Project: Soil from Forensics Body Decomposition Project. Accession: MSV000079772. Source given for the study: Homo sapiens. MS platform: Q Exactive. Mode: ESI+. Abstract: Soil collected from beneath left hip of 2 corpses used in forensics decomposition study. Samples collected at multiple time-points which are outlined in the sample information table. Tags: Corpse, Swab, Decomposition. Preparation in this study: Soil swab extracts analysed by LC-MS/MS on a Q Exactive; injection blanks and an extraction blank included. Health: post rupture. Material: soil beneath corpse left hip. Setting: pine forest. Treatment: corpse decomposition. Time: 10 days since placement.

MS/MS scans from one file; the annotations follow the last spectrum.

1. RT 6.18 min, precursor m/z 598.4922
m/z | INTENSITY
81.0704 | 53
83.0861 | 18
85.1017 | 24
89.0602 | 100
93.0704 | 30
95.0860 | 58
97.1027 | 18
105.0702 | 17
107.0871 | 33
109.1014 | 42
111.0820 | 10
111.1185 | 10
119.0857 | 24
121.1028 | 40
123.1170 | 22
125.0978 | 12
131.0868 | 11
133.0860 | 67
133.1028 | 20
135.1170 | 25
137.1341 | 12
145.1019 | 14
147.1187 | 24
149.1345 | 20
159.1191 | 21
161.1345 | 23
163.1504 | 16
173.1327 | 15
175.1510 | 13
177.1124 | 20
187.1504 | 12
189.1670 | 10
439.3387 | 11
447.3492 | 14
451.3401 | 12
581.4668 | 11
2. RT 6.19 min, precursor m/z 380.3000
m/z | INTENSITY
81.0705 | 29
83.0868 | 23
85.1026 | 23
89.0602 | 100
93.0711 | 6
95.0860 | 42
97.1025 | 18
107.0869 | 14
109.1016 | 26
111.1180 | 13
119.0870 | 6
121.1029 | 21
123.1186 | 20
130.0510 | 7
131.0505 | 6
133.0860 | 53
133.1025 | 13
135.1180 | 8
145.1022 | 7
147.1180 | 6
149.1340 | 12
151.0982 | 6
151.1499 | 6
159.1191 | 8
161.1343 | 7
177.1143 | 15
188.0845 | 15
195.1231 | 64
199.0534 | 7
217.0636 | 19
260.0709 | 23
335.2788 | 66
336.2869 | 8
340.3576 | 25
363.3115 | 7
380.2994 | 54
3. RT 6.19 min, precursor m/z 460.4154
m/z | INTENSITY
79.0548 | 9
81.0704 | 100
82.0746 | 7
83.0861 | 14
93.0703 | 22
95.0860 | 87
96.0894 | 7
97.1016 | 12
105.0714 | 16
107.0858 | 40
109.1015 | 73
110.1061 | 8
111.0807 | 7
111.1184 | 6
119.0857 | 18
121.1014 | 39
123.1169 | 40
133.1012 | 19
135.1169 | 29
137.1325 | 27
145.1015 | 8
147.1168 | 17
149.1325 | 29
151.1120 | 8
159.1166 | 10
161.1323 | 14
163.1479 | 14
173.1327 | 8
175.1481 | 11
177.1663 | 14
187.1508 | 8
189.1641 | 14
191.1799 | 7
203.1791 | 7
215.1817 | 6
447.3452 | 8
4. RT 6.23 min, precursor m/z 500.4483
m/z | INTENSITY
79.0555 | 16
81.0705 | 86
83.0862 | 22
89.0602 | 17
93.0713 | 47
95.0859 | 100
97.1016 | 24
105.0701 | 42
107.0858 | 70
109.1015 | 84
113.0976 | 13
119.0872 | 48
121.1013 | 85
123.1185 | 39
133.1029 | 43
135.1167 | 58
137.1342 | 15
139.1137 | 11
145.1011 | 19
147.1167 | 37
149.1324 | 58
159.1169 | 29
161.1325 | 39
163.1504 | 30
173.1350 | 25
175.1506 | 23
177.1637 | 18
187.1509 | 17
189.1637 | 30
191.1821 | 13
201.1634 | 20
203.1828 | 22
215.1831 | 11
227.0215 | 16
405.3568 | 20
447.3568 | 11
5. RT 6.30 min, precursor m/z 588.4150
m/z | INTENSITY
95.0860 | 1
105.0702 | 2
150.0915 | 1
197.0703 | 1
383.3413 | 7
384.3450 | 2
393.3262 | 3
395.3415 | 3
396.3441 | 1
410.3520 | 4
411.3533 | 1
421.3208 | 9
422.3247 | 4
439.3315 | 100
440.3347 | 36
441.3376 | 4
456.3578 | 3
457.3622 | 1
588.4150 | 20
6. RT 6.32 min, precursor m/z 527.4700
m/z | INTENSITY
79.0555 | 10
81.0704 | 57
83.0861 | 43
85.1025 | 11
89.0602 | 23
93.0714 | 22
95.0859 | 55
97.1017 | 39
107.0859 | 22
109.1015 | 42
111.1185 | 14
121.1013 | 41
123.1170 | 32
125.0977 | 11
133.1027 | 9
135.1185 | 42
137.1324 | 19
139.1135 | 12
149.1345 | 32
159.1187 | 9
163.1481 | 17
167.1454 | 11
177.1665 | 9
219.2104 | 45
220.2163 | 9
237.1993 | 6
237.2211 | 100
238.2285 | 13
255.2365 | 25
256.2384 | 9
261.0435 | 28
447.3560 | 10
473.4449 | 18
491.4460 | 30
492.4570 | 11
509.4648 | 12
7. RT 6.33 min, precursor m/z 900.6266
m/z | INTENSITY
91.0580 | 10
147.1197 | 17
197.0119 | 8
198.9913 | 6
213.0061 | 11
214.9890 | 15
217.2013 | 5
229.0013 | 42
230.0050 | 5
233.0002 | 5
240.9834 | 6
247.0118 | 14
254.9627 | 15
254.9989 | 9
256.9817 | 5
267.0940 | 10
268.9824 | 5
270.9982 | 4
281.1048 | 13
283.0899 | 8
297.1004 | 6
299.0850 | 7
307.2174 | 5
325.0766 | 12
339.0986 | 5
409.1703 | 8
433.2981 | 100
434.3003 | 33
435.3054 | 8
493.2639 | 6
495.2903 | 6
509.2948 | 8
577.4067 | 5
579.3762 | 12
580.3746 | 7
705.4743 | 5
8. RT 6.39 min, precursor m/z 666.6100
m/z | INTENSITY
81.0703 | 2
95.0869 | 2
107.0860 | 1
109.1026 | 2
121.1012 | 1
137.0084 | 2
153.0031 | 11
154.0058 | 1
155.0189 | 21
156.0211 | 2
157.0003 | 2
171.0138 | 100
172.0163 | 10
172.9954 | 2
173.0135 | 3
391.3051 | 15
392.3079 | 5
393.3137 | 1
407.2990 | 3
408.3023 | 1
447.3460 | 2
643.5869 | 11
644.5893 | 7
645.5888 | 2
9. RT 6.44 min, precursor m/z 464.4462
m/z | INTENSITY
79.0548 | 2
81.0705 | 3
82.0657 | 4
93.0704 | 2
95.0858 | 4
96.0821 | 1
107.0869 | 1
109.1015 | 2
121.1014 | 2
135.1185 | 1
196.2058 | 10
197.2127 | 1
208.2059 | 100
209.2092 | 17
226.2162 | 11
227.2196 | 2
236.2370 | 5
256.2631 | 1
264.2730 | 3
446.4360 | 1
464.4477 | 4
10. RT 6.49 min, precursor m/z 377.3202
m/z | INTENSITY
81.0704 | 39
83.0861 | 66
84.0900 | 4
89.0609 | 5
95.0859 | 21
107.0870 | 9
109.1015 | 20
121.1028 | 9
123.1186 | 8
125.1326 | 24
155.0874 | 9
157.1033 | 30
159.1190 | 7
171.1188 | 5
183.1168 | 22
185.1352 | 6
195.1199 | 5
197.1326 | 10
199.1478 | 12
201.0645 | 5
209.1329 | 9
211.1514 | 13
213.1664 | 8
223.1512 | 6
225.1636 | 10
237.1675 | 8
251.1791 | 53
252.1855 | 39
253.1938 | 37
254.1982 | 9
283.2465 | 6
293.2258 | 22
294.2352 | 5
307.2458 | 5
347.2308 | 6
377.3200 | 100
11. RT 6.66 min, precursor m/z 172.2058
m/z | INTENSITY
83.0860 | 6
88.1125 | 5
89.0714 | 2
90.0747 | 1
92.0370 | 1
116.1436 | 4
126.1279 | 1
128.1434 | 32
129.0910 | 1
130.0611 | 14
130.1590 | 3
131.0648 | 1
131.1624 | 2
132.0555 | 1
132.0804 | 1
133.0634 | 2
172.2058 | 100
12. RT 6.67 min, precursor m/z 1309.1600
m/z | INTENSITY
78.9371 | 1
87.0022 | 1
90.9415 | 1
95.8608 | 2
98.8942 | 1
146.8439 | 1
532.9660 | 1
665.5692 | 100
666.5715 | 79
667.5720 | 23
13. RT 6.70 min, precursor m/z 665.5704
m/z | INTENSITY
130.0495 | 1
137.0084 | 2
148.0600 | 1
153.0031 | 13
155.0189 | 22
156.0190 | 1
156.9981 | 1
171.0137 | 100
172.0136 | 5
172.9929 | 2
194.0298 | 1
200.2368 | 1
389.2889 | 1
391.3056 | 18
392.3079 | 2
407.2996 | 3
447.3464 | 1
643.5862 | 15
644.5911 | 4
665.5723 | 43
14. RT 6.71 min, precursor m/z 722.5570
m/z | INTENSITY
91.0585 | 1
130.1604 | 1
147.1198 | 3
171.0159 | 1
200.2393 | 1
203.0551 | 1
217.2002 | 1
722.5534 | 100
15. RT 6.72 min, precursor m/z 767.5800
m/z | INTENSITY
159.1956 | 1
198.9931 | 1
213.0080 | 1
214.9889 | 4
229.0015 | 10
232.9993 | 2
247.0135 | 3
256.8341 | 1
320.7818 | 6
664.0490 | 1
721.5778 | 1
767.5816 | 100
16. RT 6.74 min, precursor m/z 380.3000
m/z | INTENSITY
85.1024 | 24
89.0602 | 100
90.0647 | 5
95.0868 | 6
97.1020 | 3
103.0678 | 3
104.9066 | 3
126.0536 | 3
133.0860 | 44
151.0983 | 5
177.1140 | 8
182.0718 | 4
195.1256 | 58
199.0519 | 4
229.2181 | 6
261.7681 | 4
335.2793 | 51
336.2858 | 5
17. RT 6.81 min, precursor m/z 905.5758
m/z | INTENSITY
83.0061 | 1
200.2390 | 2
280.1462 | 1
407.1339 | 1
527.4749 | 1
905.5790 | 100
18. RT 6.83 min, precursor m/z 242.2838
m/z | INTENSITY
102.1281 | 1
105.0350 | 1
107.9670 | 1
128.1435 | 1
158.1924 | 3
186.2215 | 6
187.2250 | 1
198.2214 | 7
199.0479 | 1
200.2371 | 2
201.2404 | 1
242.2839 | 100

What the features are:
1 (598.4922): Likely formula C31H64O9 ([M+NH4]+, ion C31H68NO9+). Class: Organooxygen compounds.
Structure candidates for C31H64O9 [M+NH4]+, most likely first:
- CCCCCCCCCCCCCCCOCCOCCOCCOCCOCCOCCOCCOCCO (0.35)
- something else (0.65)
Assigned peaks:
- 81.0704: C6H9+
- 83.0861: C6H11+
- 85.1017: C6H13+
- 93.0704: C7H9+
- 95.0860: C7H11+
- 105.0702: C8H9+
- 109.1014: C8H13+
- 119.0857: C9H11+
- 123.1170: C9H15+
- 131.0868: C10H11+
- 173.1327: C13H17+
- 581.4668: C31H65O9+ loss of NH3
2 (380.3000): Likely formula C19H38O6 ([M+NH4]+, ion C19H42NO6+).
Assigned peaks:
- 81.0705: C6H9+
- 83.0868: C6H11+
- 89.0602: C4H9O2+
- 93.0711: C7H9+
- 95.0860: C7H11+
- 109.1016: C8H13+
- 111.1180: C8H15+
- 131.0505: C9H7O+
- 177.1143: C11H15NO+•
- 195.1231: C8H19O5+
- 335.2788: C18H39O5+ loss of CH3NO
- 380.2994: precursor
3 (460.4154): Likely formula C30H50O2 ([M+NH4]+, ion C30H54NO2+). Class: Prenol lipids.
Structure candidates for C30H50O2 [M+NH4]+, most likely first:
- diepoxysqualene, CC(=CCCC=C(C)CCC=C(C)CCC1OC1(C)C)CCC=C(C)CCC1OC1(C)C (0.20)
- CC(=CCCC=C(C)CCC1OC1(C)C)CCC=C(C)CCC=C(C)CCC1OC1(C)C (0.03)
- something else (0.77)
Assigned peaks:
- 79.0548: C6H7+
- 81.0704: C6H9+
- 83.0861: C6H11+
- 93.0703: C7H9+
- 95.0860: C7H11+
- 97.1016: C7H13+
- 107.0858: C8H11+
- 109.1015: C8H13+
- 111.0807: C7H11O+
- 119.0857: C9H11+
- 123.1169: C9H15+
- 137.1325: C10H17+
- 149.1325: C11H17+
- 151.1120: C10H15O+
- 161.1323: C12H17+
- 163.1479: C12H19+
- 173.1327: C13H17+
- 175.1481: C13H19+
- 189.1641: C14H21+
- 191.1799: C14H23+
- 203.1791: C15H23+
4 (500.4483): Likely formula C33H54O2 ([M+NH4]+, ion C33H58NO2+). Class: Prenol lipids.
Assigned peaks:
- 81.0705: C6H9+
- 83.0862: C6H11+
- 95.0859: C7H11+
- 97.1016: C7H13+
- 105.0701: C8H9+
- 107.0858: C8H11+
- 109.1015: C8H13+
- 149.1324: C11H17+
- 161.1325: C12H17+
- 177.1637: C13H21+
- 189.1637: C14H21+
- 201.1634: C15H21+
5 (588.4150): Not annotated.
6 (527.4700): Likely formula C32H62O5 ([M+H]+, ion C32H63O5+).
Structure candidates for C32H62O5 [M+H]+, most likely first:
- 16-(16-hydroxyhexadecanoyloxy)hexadecanoic acid, O=C(O)CCCCCCCCCCCCCCCOC(=O)CCCCCCCCCCCCCCCO (0.31)
- 16-hydroxyhexadecanoyl 16-hydroxyhexadecanoate, O=C(CCCCCCCCCCCCCCCO)OC(=O)CCCCCCCCCCCCCCCO (0.05)
- something else (0.64)
Assigned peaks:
- 79.0555: C6H7+
- 81.0704: C6H9+
- 83.0861: C6H11+
- 95.0859: C7H11+
- 97.1017: C7H13+
- 107.0859: C8H11+
- 109.1015: C8H13+
- 123.1170: C9H15+
- 137.1324: C10H17+
- 163.1481: C12H19+
- 219.2104: C16H27+
- 237.2211: C16H29O+
- 491.4460: C32H59O3+ loss of 2 H2O
7 (900.6266): Not annotated.
8 (666.6100): No annotation.
9 (464.4462): Ion formula C30H58NO2+; adduct and structure open. Class: Sphingolipids.
Assigned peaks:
- 196.2058: C13H26N+
- 208.2059: C14H26N+
- 226.2162: C14H28NO+
- 236.2370: C16H30N+
- 464.4477: precursor
10 (377.3202): Ion formula C28H41+; adduct and structure open. Class: Steroids and steroid derivatives.
Structure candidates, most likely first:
- CC(C)C(C)C=CC(C)C1CCC2C3=CC=C4C=CCCC4(C)C3=CCC21C as [M+H]+ (0.10)
- 1alpha-hydroxyvitamin D2, C=C1C(=CC=C2CCCC3(C)C2CCC3C(C)C=CC(C)C(C)C)CC(O)CC1O as [M+H-2H2O]+ (0.03)
- something else (0.87)
Assigned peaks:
- 81.0704: C6H9+
- 83.0861: C6H11+
- 95.0859: C7H11+
- 109.1015: C8H13+
- 125.1326: C9H17+
- 183.1168: C14H15+
- 197.1326: C15H17+
- 199.1478: C15H19+
- 209.1329: C16H17+
- 225.1636: C17H21+
- 251.1791: C19H23+
- 253.1938: C19H25+
- 293.2258: C22H29+ loss of C6H12
- 377.3200: precursor
11 (172.2058): Likely formula C11H25N ([M+H]+, ion C11H26N+). Class: Organonitrogen compounds.
Assigned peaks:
- 83.0860: C6H11+ loss of C5H15N
- 88.1125: C5H14N+ loss of C6H12
- 116.1436: C7H18N+ loss of C4H8
- 128.1434: C8H18N+ loss of C3H8
- 130.1590: C8H20N+ loss of C3H6
- 172.2058: precursor
12 (1309.1600): No confident match or formula.
13 (665.5704): Not annotated.
14 (722.5570): Not annotated.
15 (767.5800): Unknown.
16 (380.3000): Ion formula C19H42NO6+; adduct and structure open. Class: Carboxylic acids and derivatives.
Assigned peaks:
- 85.1024: C6H13+
- 89.0602: C4H9O2+
- 95.0868: C7H11+
- 195.1256: C11H17NO2+•
- 229.2181: C14H29O2+
- 335.2793: C18H39O5+ loss of CH3NO
17 (905.5758): No confident match or formula.
18 (242.2838): Ion formula C16H36N+; adduct and structure open. Class: Organonitrogen compounds.
Assigned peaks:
- 102.1281: C6H16N+
- 128.1435: C8H18N+
- 186.2215: C12H28N+ loss of C4H8
- 198.2214: C13H28N+ loss of C3H8
- 200.2371: C13H30N+ loss of C3H6
- 242.2839: precursor
